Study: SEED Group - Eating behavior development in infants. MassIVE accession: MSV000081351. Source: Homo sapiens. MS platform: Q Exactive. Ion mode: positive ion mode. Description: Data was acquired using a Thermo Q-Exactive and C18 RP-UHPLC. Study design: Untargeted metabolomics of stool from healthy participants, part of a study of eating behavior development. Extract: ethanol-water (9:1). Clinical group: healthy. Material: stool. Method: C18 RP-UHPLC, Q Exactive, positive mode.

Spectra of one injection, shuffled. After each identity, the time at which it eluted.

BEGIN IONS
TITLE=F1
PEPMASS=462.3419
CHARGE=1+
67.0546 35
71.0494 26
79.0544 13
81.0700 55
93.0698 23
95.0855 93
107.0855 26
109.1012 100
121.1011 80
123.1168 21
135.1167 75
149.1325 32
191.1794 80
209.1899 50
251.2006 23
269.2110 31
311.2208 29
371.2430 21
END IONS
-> Likely formula C24H44O7 ([M+NH4]+, ion C24H48NO7+). Observed at 7.2 min.
Annotated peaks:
269.2110: C16H29O3+
251.2006: C16H27O2+
209.1899: C14H25O+
191.1794: C14H23+
149.1325: C11H17+
135.1167: C10H15+
123.1168: C9H15+
109.1012: C8H13+
107.0855: C8H11+
95.0855: C7H11+
93.0698: C7H9+
81.0700: C6H9+
79.0544: C6H7+
71.0494: C4H7O+
67.0546: C5H7+

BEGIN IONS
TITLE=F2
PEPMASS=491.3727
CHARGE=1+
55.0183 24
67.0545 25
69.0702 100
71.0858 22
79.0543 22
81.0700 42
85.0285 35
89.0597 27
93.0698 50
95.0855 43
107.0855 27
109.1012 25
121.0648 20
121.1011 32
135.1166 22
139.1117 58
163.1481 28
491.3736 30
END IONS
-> Ion formula C30H51O5+; adduct and structure open. Observed at 6.7 min.
Annotated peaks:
491.3736: C30H51O5+ (precursor)
163.1481: C12H19+
139.1117: C9H15O+
135.1166: C10H15+
121.0648: C8H9O+
109.1012: C8H13+
107.0855: C8H11+
95.0855: C7H11+
93.0698: C7H9+
85.0285: C4H5O2+
81.0700: C6H9+
79.0543: C6H7+
71.0858: C5H11+
69.0702: C5H9+
67.0545: C5H7+
55.0183: C3H3O+

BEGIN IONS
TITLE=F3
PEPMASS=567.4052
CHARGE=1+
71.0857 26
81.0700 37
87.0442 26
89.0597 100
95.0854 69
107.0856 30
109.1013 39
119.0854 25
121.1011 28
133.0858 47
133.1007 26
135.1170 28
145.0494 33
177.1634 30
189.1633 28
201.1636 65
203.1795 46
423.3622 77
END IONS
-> Ion formula C36H55O5+; adduct and structure open. Likely class: Prenol lipids. Observed at 7.6 min.
Annotated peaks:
423.3622: C30H47O+
203.1795: C15H23+
201.1636: C15H21+
189.1633: C14H21+
177.1634: C13H21+
145.0494: C6H9O4+
135.1170: C10H15+
133.1007: C10H13+
119.0854: C9H11+
109.1013: C8H13+
107.0856: C8H11+
95.0854: C7H11+
87.0442: C4H7O2+
81.0700: C6H9+
71.0857: C5H11+

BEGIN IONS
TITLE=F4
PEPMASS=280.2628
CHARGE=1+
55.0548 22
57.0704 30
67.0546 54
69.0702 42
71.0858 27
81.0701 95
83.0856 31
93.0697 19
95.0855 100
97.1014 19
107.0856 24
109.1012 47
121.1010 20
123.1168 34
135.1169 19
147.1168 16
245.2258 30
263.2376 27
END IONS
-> Ion formula C18H34NO+; adduct and structure open. Observed at 7.2 min.
Annotated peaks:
263.2376: C18H31O+
245.2258: C18H29+
147.1168: C11H15+
135.1169: C10H15+
123.1168: C9H15+
109.1012: C8H13+
107.0856: C8H11+
97.1014: C7H13+
95.0855: C7H11+
93.0697: C7H9+
83.0856: C6H11+
81.0701: C6H9+
71.0858: C5H11+
69.0702: C5H9+
67.0546: C5H7+
57.0704: C4H9+
55.0548: C4H7+

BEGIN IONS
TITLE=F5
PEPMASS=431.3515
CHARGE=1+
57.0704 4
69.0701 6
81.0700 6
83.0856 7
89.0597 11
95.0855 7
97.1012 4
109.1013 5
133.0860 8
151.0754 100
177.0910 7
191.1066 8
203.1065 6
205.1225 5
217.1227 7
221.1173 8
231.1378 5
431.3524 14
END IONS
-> Ion formula C28H47O3+; adduct and structure open. Likely class: Prenol lipids. Observed at 7.2 min.
Annotated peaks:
431.3524: C28H47O3+ (precursor)
231.1378: C15H19O2+
221.1173: C13H17O3+
217.1227: C14H17O2+
205.1225: C13H17O2+
203.1065: C13H15O2+
191.1066: C12H15O2+
177.0910: C11H13O2+
151.0754: C9H11O2+
109.1013: C8H13+
97.1012: C7H13+
95.0855: C7H11+
83.0856: C6H11+
81.0700: C6H9+
69.0701: C5H9+
57.0704: C4H9+

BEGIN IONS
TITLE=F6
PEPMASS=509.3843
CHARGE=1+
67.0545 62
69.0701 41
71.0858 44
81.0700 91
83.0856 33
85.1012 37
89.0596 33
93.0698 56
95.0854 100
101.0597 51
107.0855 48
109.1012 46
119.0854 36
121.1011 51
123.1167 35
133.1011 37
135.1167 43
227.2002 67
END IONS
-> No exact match. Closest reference: Protopanaxatriol, CC(C)=CCCC(C)(O)C1CCC2(C)C1C(O)CC1C3(C)CCC(O)C(C)(C)C3C(O)CC12C ([M+H]+ 477.3938), shifted by +31.9898 (+O2). That gives C30H52O6 ([M+H]+). The link is tentative. Observed at 7.3 min.
Annotated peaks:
135.1167: C10H15+
133.1011: C10H13+
123.1167: C9H15+
119.0854: C9H11+
109.1012: C8H13+
107.0855: C8H11+
101.0597: C5H9O2+
95.0854: C7H11+
93.0698: C7H9+
83.0856: C6H11+
81.0700: C6H9+
69.0701: C5H9+
67.0545: C5H7+

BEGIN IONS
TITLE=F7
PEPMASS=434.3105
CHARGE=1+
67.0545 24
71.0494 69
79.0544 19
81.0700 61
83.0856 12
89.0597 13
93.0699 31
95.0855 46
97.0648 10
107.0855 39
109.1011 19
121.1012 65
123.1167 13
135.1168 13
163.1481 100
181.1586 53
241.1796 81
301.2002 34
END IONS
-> Likely formula C22H40O7 ([M+NH4]+, ion C22H44NO7+). Observed at 6.8 min.
Annotated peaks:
301.2002: C16H29O5+
241.1796: C14H25O3+
181.1586: C12H21O+
163.1481: C12H19+
135.1168: C10H15+
123.1167: C9H15+
109.1011: C8H13+
107.0855: C8H11+
97.0648: C6H9O+
95.0855: C7H11+
93.0699: C7H9+
89.0597: C4H9O2+
83.0856: C6H11+
81.0700: C6H9+
79.0544: C6H7+
71.0494: C4H7O+
67.0545: C5H7+

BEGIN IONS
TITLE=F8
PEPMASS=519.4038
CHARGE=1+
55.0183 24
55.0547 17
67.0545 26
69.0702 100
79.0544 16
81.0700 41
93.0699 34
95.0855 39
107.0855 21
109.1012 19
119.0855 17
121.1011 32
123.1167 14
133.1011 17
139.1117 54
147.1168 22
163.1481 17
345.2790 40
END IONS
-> Likely formula C32H54O5 ([M+H]+, ion C32H55O5+). Observed at 7.1 min.
Annotated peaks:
345.2790: C23H37O2+
163.1481: C12H19+
147.1168: C11H15+
139.1117: C9H15O+
133.1011: C10H13+
123.1167: C9H15+
119.0855: C9H11+
109.1012: C8H13+
107.0855: C8H11+
95.0855: C7H11+
93.0699: C7H9+
81.0700: C6H9+
79.0544: C6H7+
69.0702: C5H9+
67.0545: C5H7+
55.0547: C4H7+
55.0183: C3H3O+

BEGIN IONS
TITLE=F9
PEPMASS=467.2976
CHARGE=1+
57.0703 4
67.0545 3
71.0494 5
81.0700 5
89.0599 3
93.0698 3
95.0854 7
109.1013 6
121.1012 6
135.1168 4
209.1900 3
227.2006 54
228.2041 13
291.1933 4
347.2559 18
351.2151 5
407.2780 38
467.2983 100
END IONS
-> Likely formula C24H44O7 ([M+Na]+, ion C24H44NaO7+). Observed at 7.2 min.
Annotated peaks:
467.2983: C24H44NaO7+ (precursor)
351.2151: C18H32NaO5+
347.2559: C20H36NaO3+
291.1933: C16H28NaO3+
227.2006: C14H27O2+
209.1900: C14H25O+
135.1168: C10H15+
109.1013: C8H13+
95.0854: C7H11+
93.0698: C7H9+
81.0700: C6H9+
71.0494: C4H7O+
67.0545: C5H7+
57.0703: C4H9+

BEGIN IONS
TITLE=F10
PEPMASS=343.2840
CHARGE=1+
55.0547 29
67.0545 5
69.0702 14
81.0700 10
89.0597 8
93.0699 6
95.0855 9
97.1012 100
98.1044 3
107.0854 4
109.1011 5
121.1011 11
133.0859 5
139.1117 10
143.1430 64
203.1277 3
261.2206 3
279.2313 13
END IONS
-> Likely formula C20H38O4 ([M+H]+, ion C20H39O4+). Observed at 6.9 min.
Annotated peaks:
279.2313: C18H31O2+
143.1430: C9H19O+
139.1117: C9H15O+
109.1011: C8H13+
97.1012: C7H13+
95.0855: C7H11+
93.0699: C7H9+
81.0700: C6H9+
69.0702: C5H9+
67.0545: C5H7+
55.0547: C4H7+

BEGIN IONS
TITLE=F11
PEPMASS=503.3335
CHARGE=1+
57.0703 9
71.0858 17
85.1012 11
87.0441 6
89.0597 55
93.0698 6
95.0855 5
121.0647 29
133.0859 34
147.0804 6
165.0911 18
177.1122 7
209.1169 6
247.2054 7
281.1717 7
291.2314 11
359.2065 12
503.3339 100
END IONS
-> Level 4: C30H46O6 | [M+H]+. Observed at 6.9 min.
Annotated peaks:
503.3339: C30H47O6+ (precursor)
291.2314: C19H31O2+
247.2054: C17H27O+
209.1169: C12H17O3+
165.0911: C10H13O2+
147.0804: C10H11O+
121.0647: C8H9O+
95.0855: C7H11+
93.0698: C7H9+
87.0441: C4H7O2+
85.1012: C6H13+
71.0858: C5H11+
57.0703: C4H9+

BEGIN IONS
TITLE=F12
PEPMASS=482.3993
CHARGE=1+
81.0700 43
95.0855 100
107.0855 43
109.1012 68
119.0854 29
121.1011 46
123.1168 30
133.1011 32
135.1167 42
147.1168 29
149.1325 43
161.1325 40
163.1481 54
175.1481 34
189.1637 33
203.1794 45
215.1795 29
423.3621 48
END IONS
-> Ion formula C32H52NO2+; adduct and structure open. Another ion of the same compound would help confirm this. Observed at 7.1 min.
Annotated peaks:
423.3621: C30H47O+
215.1795: C16H23+
203.1794: C15H23+
189.1637: C14H21+
175.1481: C13H19+
163.1481: C12H19+
161.1325: C12H17+
149.1325: C11H17+
147.1168: C11H15+
135.1167: C10H15+
133.1011: C10H13+
123.1168: C9H15+
119.0854: C9H11+
109.1012: C8H13+
107.0855: C8H11+
95.0855: C7H11+
81.0700: C6H9+
